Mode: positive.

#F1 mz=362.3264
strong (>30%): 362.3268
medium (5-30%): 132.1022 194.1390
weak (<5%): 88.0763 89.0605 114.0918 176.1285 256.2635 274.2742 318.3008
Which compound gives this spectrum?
The ion is C20H44NO4+. Class: Organooxygen compounds. Estimated probability 1.00. Observed at 3.7 min.
Peak assignments: 88.0763: C4H10NO+ | 114.0918: C6H12NO+ | 132.1022: C6H14NO2+ | 176.1285: C8H18NO3+ (loss of C12H26O) | 194.1390: C8H20NO4+ (loss of C12H24) | 256.2635: C16H34NO+ (loss of C4H10O3) | 274.2742: C16H36NO2+ (loss of C4H8O2) | 318.3008: C18H40NO3+ (loss of C2H4O) | 362.3268: C20H44NO4+ precursor

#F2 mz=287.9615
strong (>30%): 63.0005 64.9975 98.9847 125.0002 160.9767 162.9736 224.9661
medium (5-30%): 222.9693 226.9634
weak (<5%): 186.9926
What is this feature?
Not annotated. Observed at 3.6 min.

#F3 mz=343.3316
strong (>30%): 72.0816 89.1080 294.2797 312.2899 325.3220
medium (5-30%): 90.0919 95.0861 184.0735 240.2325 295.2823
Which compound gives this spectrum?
Likely formula C20H42N2O2 ([M+H]+, ion C20H43N2O2+). Estimated probability 0.82. Observed at 3.9 min.
Peak assignments: 72.0816: C4H10N+ | 89.1080: C4H13N2+ | 90.0919: C4H12NO+ | 95.0861: C7H11+ | 240.2325: C15H30NO+ (loss of C5H13NO) | 294.2797: C19H36NO+ (loss of CH7NO) | 312.2899: C19H38NO2+ (loss of CH5N) | 325.3220: C20H41N2O+ (loss of H2O)

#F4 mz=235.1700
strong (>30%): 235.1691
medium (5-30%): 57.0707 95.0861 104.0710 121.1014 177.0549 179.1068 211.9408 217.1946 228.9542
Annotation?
The ion is C15H23O2+. Estimated probability 0.97. Observed at 3.4 min.
Peak assignments: 57.0707: C4H9+ (loss of C11H14O2) | 95.0861: C7H11+ (loss of C8H12O2) | 121.1014: C9H13+ (loss of C6H10O2) | 179.1068: C11H15O2+ (loss of C4H8) | 235.1691: C15H23O2+ precursor

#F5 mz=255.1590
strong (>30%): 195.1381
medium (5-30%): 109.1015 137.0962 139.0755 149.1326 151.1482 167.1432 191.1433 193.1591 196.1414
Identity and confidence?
The ion is C14H23O4+. Estimated probability 0.99. Observed at 3.8 min.
Peak assignments: 109.1015: C8H13+ (loss of C6H10O4) | 137.0962: C9H13O+ (loss of C5H10O3) | 139.0755: C8H11O2+ (loss of C6H12O2) | 149.1326: C11H17+ (loss of C3H6O4) | 151.1482: C11H19+ (loss of C3H4O4) | 167.1432: C11H19O+ (loss of C3H4O3) | 191.1433: C13H19O+ (loss of CH2O2 + H2O) | 193.1591: C13H21O+ (loss of CH2O3) | 195.1381: C12H19O2+ (loss of C2H4O2)

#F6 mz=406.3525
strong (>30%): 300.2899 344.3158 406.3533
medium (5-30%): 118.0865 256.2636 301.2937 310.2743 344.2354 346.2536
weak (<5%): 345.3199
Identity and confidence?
Ion formula probably C22H48NO5+. Estimated probability 0.83. Observed at 3.8 min.
Peak assignments: 118.0865: C5H12NO2+ | 256.2636: C16H34NO+ (loss of C6H14O4) | 300.2899: C18H38NO2+ (loss of C4H10O3) | 310.2743: C19H36NO2+ (loss of C3H12O3) | 344.3158: C20H42NO3+ (loss of C2H6O2) | 406.3533: C22H48NO5+ precursor

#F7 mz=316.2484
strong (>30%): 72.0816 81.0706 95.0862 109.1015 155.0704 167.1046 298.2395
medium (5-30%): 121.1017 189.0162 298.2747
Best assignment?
The ion is C17H34NO4+. Estimated probability 0.98. Observed at 3.7 min.
Peak assignments: 81.0706: C6H9+ | 95.0862: C7H11+ | 109.1015: C8H13+ | 121.1017: C9H13+ (loss of C8H21NO4) | 155.0704: C8H11O3+ (loss of C9H23NO) | 298.2395: C17H32NO3+ (loss of H2O)

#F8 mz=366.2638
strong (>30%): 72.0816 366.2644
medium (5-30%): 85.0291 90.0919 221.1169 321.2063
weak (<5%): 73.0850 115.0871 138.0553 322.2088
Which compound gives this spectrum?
Ion formula probably C21H36NO4+. Estimated probability 0.60. Observed at 3.6 min.
Peak assignments: 72.0816: C4H10N+ | 85.0291: C4H5O2+ | 90.0919: C4H12NO+ | 321.2063: C19H29O4+ (loss of C2H7N) | 366.2644: C21H36NO4+ precursor

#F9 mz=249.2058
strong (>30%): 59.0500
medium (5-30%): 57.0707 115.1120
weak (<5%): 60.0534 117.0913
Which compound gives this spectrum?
Likely formula C13H28O4 ([M+H]+, ion C13H29O4+). Class: Organooxygen compounds. Estimated probability 0.99. Observed at 3.9 min.
Possible structures for C13H28O4 [M+H]+ (probability): Tri(propylene glycol) butyl ether, CCCCOCC(C)OCC(C)OCC(C)O (0.11) | 2-[2-(2-butoxypropoxy)propoxy]propan-1-ol, CCCCOC(C)COC(C)COC(C)CO (0.04) | 3-[3-(3-butoxypropoxy)propoxy]propan-1-ol, CCCCOCCCOCCCOCCCO (0.03) | something else (0.82)
Peak assignments: 57.0707: C4H9+ (loss of C9H20O4) | 59.0500: C3H7O+ (loss of C10H22O3) | 115.1120: C7H15O+ (loss of C6H14O3)

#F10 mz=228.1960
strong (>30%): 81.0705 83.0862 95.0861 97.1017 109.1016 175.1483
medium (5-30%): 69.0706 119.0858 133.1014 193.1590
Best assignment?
The ion is C13H26NO2+. Class: Fatty Acyls. Estimated probability 1.00. Observed at 3.7 min.
Peak assignments: 69.0706: C5H9+ (loss of C8H17NO2) | 81.0705: C6H9+ (loss of C7H17NO2) | 83.0862: C6H11+ (loss of C7H15NO2) | 95.0861: C7H11+ (loss of C6H15NO2) | 97.1017: C7H13+ (loss of C6H13NO2) | 109.1016: C8H13+ (loss of C5H13NO2) | 119.0858: C9H11+ (loss of C4H15NO2) | 133.1014: C10H13+ (loss of C3H13NO2) | 175.1483: C13H19+ (loss of 2 H2O + NH3) | 193.1590: C13H21O+ (loss of H2O + NH3)

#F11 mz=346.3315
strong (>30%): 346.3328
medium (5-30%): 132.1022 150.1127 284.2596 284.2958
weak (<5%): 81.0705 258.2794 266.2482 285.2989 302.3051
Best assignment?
The ion is C20H44NO3+. Class: Organonitrogen compounds. Estimated probability 0.96. Observed at 4.0 min.
Possible structures (probability): tris(2-hydroxyethyl)-tetradecylazanium, CCCCCCCCCCCCCC[N+](CCO)(CCO)CCO as [M]+ (0.48) | 2-[2-(2-hydroxyethoxy)ethyl-tetradecylamino]ethanol, CCCCCCCCCCCCCCN(CCO)CCOCCO as [M+H]+ (0.10) | something else (0.42)
Peak assignments: 81.0705: C6H9+ | 132.1022: C6H14NO2+ | 150.1127: C6H16NO3+ (loss of C14H28) | 258.2794: C16H36NO+ (loss of C4H8O2) | 266.2482: C17H32NO+ (loss of C3H12O2) | 284.2596: C17H34NO2+ (loss of C3H10O) | 284.2958: C18H38NO+ (loss of C2H6O2) | 302.3051: C18H40NO2+ (loss of C2H4O) | 346.3328: C20H44NO3+ precursor

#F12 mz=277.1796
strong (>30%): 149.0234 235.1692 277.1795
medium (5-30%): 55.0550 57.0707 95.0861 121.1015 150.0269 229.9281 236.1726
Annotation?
The ion is C17H25O3+. Estimated probability 0.97. Observed at 3.9 min.
Peak assignments: 55.0550: C4H7+ | 57.0707: C4H9+ | 95.0861: C7H11+ (loss of C10H14O3) | 121.1015: C9H13+ (loss of C8H12O3) | 149.0234: C8H5O3+ (loss of C9H20) | 235.1692: C15H23O2+ (loss of C2H2O) | 277.1795: C17H25O3+ precursor

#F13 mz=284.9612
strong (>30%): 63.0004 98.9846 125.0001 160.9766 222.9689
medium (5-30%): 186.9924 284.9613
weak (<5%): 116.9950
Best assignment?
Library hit: Tris(2-chloroethyl) phosphate; C6H12Cl3O4P; [M+H]+; C(Cl)COP(=O)(OCCCl)OCCCl. Observed at 3.6 min.

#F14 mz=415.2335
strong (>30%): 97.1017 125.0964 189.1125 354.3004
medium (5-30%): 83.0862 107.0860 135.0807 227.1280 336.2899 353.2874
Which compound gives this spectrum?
The ion is C21H35O8+. Estimated probability 0.94. Observed at 3.5 min.
Peak assignments: 83.0862: C6H11+ | 97.1017: C7H13+ | 107.0860: C8H11+ | 125.0964: C8H13O+ | 135.0807: C9H11O+ | 189.1125: C9H17O4+ | 227.1280: C12H19O4+ (loss of C9H16O4)

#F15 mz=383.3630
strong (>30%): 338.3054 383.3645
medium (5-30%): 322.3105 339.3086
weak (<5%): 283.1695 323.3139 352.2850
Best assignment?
The ion is C23H47N2O2+. Another ion of the same compound would help confirm this. Estimated probability 0.91. Observed at 3.9 min.
Peak assignments: 322.3105: C21H40NO+ (loss of C2H7NO) | 338.3054: C21H40NO2+ (loss of C2H7N) | 383.3645: C23H47N2O2+ precursor

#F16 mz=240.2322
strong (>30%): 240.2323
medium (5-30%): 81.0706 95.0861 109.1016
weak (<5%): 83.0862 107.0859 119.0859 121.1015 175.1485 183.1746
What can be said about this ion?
The ion is C15H30NO+. Estimated probability 0.99. Observed at 3.7 min.
Peak assignments: 81.0706: C6H9+ (loss of C9H21NO) | 83.0862: C6H11+ (loss of C9H19NO) | 95.0861: C7H11+ (loss of C8H19NO) | 107.0859: C8H11+ (loss of C7H19NO) | 109.1016: C8H13+ (loss of C7H17NO) | 119.0859: C9H11+ (loss of C6H19NO) | 121.1015: C9H13+ (loss of C6H17NO) | 183.1746: C12H23O+ (loss of C3H7N) | 240.2323: C15H30NO+ precursor

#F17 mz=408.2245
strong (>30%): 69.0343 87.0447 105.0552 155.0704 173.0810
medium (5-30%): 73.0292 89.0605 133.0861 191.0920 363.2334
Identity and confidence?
Likely formula C18H30O9 ([M+NH4]+, ion C18H34NO9+). Class: Carboxylic acids and derivatives. Estimated probability 0.90. Observed at 3.3 min.
Possible structures for C18H30O9 [M+NH4]+ (probability): CCOC(=O)CC(C)OC(=O)CC(C)OC(=O)CC(C)OC(=O)CC(C)O (in silico) (0.21) | something else (0.79)
Peak assignments: 69.0343: C4H5O+ | 73.0292: C3H5O2+ | 87.0447: C4H7O2+ | 89.0605: C4H9O2+ | 105.0552: C4H9O3+ | 133.0861: C6H13O3+ | 155.0704: C8H11O3+ | 173.0810: C8H13O4+ | 191.0920: C8H15O5+

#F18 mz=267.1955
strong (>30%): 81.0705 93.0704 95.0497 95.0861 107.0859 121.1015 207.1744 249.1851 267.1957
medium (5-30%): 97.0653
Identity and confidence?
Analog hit: FA 18:2;O3 | [M+H-2H2O]+ | delta -26.0157 | -C2H2. That gives C16H27O3+. Treat the relationship as a lead only. Observed at 3.8 min.
Peak assignments: 81.0705: C6H9+ (loss of C10H18O3) | 93.0704: C7H9+ (loss of C9H18O3) | 95.0497: C6H7O+ (loss of C10H20O2) | 95.0861: C7H11+ (loss of C9H16O3) | 97.0653: C6H9O+ (loss of C10H18O2) | 107.0859: C8H11+ (loss of C8H16O3) | 121.1015: C9H13+ (loss of C7H14O3) | 249.1851: C16H25O2+ (loss of H2O) | 267.1957: C16H27O3+ precursor

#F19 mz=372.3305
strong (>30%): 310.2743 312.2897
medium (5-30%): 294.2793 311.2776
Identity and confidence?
Unassigned. Observed at 3.6 min.

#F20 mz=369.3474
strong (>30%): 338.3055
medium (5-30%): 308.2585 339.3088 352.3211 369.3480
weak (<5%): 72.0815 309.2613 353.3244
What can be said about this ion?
Likely formula C22H44N2O2 ([M+H]+, ion C22H45N2O2+). Estimated probability 0.70. Observed at 3.8 min.
Peak assignments: 338.3055: C21H40NO2+ (loss of CH5N) | 352.3211: C22H42NO2+ (loss of NH3) | 369.3480: C22H45N2O2+ precursor

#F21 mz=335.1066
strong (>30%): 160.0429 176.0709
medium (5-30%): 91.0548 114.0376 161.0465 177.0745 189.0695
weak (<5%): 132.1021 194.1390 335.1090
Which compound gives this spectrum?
Neutral formula C16H18N2O4S ([M+H]+); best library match Penicillin G, SMILES CC1(C)SC2C(NC(=O)Cc3ccccc3)C(=O)N2C1C(=O)O. Regioisomers cannot be ruled out by MS2. Compound class: Organic acids and derivatives / Carboxylic acids and derivatives. Observed at 3.4 min.
Peak assignments: 91.0548: C7H7+ benzyl/tropylium | 114.0376: C5H8NS+ | 160.0429: C6H10NO2S+ (loss of C10H9NO2) | 176.0709: C10H10NO2+ (loss of C6H9NO2S) | 335.1090: C16H19N2O4S+ precursor

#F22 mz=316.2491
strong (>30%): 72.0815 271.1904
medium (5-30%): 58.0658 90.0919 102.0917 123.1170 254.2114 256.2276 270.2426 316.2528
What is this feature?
The ion is C17H34NO4+. Estimated probability 0.99. Observed at 3.3 min.
Peak assignments: 58.0658: C3H8N+ | 72.0815: C4H10N+ | 90.0919: C4H12NO+ | 102.0917: C5H12NO+ | 123.1170: C9H15+ (loss of C8H19NO4) | 254.2114: C15H28NO2+ (loss of C2H6O2) | 256.2276: C15H30NO2+ (loss of C2H4O2) | 270.2426: C16H32NO2+ (loss of CH2O2) | 271.1904: C15H27O4+ (loss of C2H7N) | 316.2528: C17H34NO4+ precursor

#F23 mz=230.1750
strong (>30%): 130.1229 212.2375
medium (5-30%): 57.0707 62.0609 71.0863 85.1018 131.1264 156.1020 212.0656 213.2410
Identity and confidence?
Best structure, with high confidence: Icaridin, CCC(C)OC(=O)N1CCCCC1CCO (C12H23NO3, [M+H]+). Class: Piperidines. Estimated probability 0.98. Observed at 3.8 min.
Possible structures for C12H23NO3 [M+H]+ (probability): Icaridin, CCC(C)OC(=O)N1CCCCC1CCO (0.98) | something else (0.02)
Peak assignments: 57.0707: C4H9+ (piece *C(C)CC) | 62.0609: C2H8NO+ (loss of C10H16O2) | 71.0863: C5H11+ (loss of C7H13NO3) | 85.1018: C6H13+ (loss of C6H11NO3) | 130.1229: C7H16NO+ (piece *N1CCCCC1CCO) | 156.1020: C8H14NO2+ (piece *C(=O)N1CCCCC1CCO)

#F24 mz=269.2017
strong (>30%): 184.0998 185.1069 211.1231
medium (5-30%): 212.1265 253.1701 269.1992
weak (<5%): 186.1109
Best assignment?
Best structure, with high confidence: 6PPD, CC(C)CC(C)Nc1ccc(Nc2ccccc2)cc1 (C18H24N2, [M+H]+). Class: Organonitrogen compounds. Estimated probability 0.93. Observed at 3.5 min.
Possible structures for C18H24N2 [M+H]+ (probability): 6PPD, CC(C)CC(C)Nc1ccc(Nc2ccccc2)cc1 (0.93) | something else (0.07)
Peak assignments: 184.0998: C12H12N2+• | 211.1231: C14H15N2+ (piece *C(C)Nc1ccc(Nc2ccccc2)cc1) | 253.1701: C17H21N2+ (loss of CH4) | 269.1992: C18H25N2+ precursor

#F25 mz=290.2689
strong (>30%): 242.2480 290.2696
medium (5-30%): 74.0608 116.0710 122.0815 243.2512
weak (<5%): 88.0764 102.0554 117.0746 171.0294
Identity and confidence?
The ion is C16H36NO3+. Estimated probability 0.99. Observed at 3.8 min.
Peak assignments: 74.0608: C3H8NO+ | 88.0764: C4H10NO+ | 102.0554: C4H8NO2+ (loss of C12H28O) | 116.0710: C5H10NO2+ (loss of C11H26O) | 122.0815: C4H12NO3+ (loss of C12H24) | 242.2480: C15H32NO+ (loss of CH4O2) | 290.2696: C16H36NO3+ precursor

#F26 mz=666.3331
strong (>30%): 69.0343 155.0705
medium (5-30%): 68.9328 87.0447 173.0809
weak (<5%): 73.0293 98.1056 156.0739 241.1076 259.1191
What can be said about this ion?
Likely formula C30H48O15 ([M+NH4]+, ion C30H52NO15+). Class: Carboxylic acids and derivatives. Estimated probability 0.94. Observed at 3.8 min.
Possible structures for C30H48O15 [M+NH4]+ (probability): CCOC(=O)CC(C)OC(=O)CC(C)OC(=O)CC(C)OC(=O)CC(C)OC(=O)CC(C)OC(=O)CC(C)OC(=O)CC(C)O (in silico) (0.17) | something else (0.83)
Peak assignments: 69.0343: C4H5O+ | 87.0447: C4H7O2+ | 155.0705: C8H11O3+ | 173.0809: C8H13O4+

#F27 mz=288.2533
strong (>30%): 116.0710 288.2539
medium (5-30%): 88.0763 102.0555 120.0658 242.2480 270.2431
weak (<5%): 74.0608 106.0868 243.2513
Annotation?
Likely formula C16H33NO3 ([M+H]+, ion C16H34NO3+). Estimated probability 0.70. Observed at 3.8 min.
Peak assignments: 74.0608: C3H8NO+ | 88.0763: C4H10NO+ | 102.0555: C4H8NO2+ (loss of C12H26O) | 106.0868: C4H12NO2+ (loss of C12H22O) | 116.0710: C5H10NO2+ (loss of C11H24O) | 120.0658: C4H10NO3+ (loss of C12H24) | 242.2480: C15H32NO+ (loss of CH2O2) | 270.2431: C16H32NO2+ (loss of H2O) | 288.2539: C16H34NO3+ precursor

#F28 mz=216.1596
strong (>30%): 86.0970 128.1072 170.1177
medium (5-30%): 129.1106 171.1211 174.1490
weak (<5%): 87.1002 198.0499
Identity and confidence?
Best structure, with high confidence: Ethyl 3-(N-butylacetamido)propionate, CCCCN(CCC(=O)OCC)C(C)=O (C11H21NO3, [M+H]+). Class: Carboxylic acids and derivatives. Estimated probability 0.95. Observed at 3.5 min.
Possible structures for C11H21NO3 [M+H]+ (probability): Ethyl 3-(N-butylacetamido)propionate, CCCCN(CCC(=O)OCC)C(C)=O (0.95) | something else (0.05)
Peak assignments: 86.0970: C5H12N+ (loss of C6H10O3) | 128.1072: C7H14NO+ (piece *CN(CCCC)C(C)=O) | 170.1177: C9H16NO2+ (loss of C2H6O) | 174.1490: C9H20NO2+ (loss of C2H2O)

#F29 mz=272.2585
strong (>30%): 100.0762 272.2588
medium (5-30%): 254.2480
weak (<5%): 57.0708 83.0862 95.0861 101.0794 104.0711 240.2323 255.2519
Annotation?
Likely formula C16H33NO2 ([M+H]+, ion C16H34NO2+). Estimated probability 0.94. Observed at 3.8 min.
Possible structures for C16H33NO2 [M+H]+ (probability): 4-dodecyl-4-oxidomorpholin-4-ium, CCCCCCCCCCCC[N+]1([O-])CCOCC1 (0.23) | something else (0.77)
Peak assignments: 100.0762: C5H10NO+ (loss of C11H24O) | 104.0711: C4H10NO2+ (loss of C12H24) | 254.2480: C16H32NO+ (loss of H2O) | 272.2588: C16H34NO2+ precursor

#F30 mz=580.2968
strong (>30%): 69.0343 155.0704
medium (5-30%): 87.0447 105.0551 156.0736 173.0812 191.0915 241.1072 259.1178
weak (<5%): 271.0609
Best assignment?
Likely formula C26H42O13 ([M+NH4]+, ion C26H46NO13+). Class: Carboxylic acids and derivatives. Estimated probability 0.91. Observed at 3.6 min.
Possible structures for C26H42O13 [M+NH4]+ (probability): CCOC(=O)CC(C)OC(=O)CC(C)OC(=O)CC(C)OC(=O)CC(C)OC(=O)CC(C)OC(=O)CC(C)O (in silico) (0.21) | something else (0.79)
Peak assignments: 69.0343: C4H5O+ | 87.0447: C4H7O2+ | 105.0551: C4H9O3+ | 155.0704: C8H11O3+ | 173.0812: C8H13O4+ | 191.0915: C8H15O5+ | 241.1072: C12H17O5+ | 259.1178: C12H19O6+

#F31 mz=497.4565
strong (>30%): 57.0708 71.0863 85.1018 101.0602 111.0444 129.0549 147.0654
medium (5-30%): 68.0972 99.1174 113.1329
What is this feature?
Ion C31H61O4+; neutral C31H60O4, RDBE 2; structure open. Observed at 3.6 min.
Peak assignments: 57.0708: C4H9+ | 71.0863: C5H11+ | 85.1018: C6H13+ | 99.1174: C7H15+ | 101.0602: C5H9O2+ | 111.0444: C6H7O2+ | 113.1329: C8H17+ | 129.0549: C6H9O3+ | 147.0654: C6H11O4+

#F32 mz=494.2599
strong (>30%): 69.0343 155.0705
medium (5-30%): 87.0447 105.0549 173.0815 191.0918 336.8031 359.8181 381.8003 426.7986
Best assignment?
Likely formula C22H36O11 ([M+NH4]+, ion C22H40NO11+). Estimated probability 0.95. Observed at 3.5 min.
Possible structures for C22H36O11 [M+NH4]+ (probability): CCOC(=O)CC(C)OC(=O)CC(C)OC(=O)CC(C)OC(=O)CC(C)OC(=O)CC(C)O (in silico) (0.19) | something else (0.81)
Peak assignments: 69.0343: C4H5O+ | 87.0447: C4H7O2+ | 105.0549: C4H9O3+ | 155.0705: C8H11O3+ | 173.0815: C8H13O4+ | 191.0918: C8H15O5+

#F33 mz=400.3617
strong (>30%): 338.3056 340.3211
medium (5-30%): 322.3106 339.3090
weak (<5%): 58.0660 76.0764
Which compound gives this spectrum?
No annotation. Observed at 3.8 min.

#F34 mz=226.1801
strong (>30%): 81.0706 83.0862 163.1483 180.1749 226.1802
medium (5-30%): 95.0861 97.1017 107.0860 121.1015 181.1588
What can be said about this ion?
The ion is C13H24NO2+. Estimated probability 1.00. Observed at 3.5 min.
Possible structures (probability): 13-amino-13-oxotridecanoic acid, NC(=O)CCCCCCCCCCCC(=O)O as [M+H-H2O]+ (in silico) (0.09) | azacyclotetradecane-2,14-dione, O=C1CCCCCCCCCCCC(=O)N1 as [M+H]+ (0.03) | 12-(methylamino)-12-oxododecanoic acid, CNC(=O)CCCCCCCCCCC(=O)O as [M+H-H2O]+ (0.03) | something else (0.85)
Peak assignments: 81.0706: C6H9+ (loss of C7H15NO2) | 83.0862: C6H11+ (loss of C7H13NO2) | 95.0861: C7H11+ (loss of C6H13NO2) | 97.1017: C7H13+ (loss of C6H11NO2) | 107.0860: C8H11+ (loss of C5H13NO2) | 121.1015: C9H13+ (loss of C4H11NO2) | 163.1483: C12H19+ (loss of CH5NO2) | 180.1749: C12H22N+ (loss of CH2O2) | 181.1588: C12H21O+ (loss of CH3NO) | 226.1802: C13H24NO2+ precursor

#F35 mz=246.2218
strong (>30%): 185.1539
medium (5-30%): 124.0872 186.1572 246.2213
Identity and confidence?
Not annotated. Observed at 3.5 min.

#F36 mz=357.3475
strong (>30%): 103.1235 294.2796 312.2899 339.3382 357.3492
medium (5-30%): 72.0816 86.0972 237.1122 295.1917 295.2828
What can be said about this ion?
Ion formula probably C21H45N2O2+. Estimated probability 0.77. Observed at 4.0 min.
Peak assignments: 72.0816: C4H10N+ | 86.0972: C5H12N+ | 103.1235: C5H15N2+ | 294.2796: C19H36NO+ (loss of C2H9NO) | 312.2899: C19H38NO2+ (loss of C2H7N) | 339.3382: C21H43N2O+ (loss of H2O) | 357.3492: C21H45N2O2+ precursor

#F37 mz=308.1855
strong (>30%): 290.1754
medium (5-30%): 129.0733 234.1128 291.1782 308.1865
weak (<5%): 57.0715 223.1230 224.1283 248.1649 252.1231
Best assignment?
Ion formula probably C17H26NO4+. Estimated probability 0.59. Observed at 3.7 min.
Peak assignments: 224.1283: C12H18NO3+ (loss of C5H8O) | 234.1128: C13H16NO3+ (loss of C4H10O) | 248.1649: C15H22NO2+ (loss of C2H4O2) | 290.1754: C17H24NO3+ (loss of H2O) | 308.1865: C17H26NO4+ precursor

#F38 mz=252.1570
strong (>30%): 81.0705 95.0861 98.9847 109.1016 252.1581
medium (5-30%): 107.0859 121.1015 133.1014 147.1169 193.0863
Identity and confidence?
Best structure, with high confidence: Icaridin, CCC(C)OC(=O)N1CCCCC1CCO (C12H23NO3, [M+Na]+). Another ion of the same compound would help confirm this. Estimated probability 0.93. Observed at 3.8 min.
Peak assignments: 81.0705: C6H9+ (loss of C6H14NNaO3) | 95.0861: C7H11+ (loss of C5H12NNaO3) | 107.0859: C8H11+ (loss of C4H12NNaO3) | 109.1016: C8H13+ (loss of C4H10NNaO3) | 121.1015: C9H13+ (loss of C3H10NNaO3) | 133.1014: C10H13+ (loss of C2H10NNaO3) | 147.1169: C11H15+ (loss of CH8NNaO3) | 252.1581: C12H23NNaO3+ precursor

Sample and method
Sample origin: Mus musculus
Mass spectrometer: Q Exactive Plus
Study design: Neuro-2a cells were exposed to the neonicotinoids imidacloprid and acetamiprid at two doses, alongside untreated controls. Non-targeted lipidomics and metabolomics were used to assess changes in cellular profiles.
Sample: strain: Neuro-2a; treatment: acetamiprid; material: cells
Title: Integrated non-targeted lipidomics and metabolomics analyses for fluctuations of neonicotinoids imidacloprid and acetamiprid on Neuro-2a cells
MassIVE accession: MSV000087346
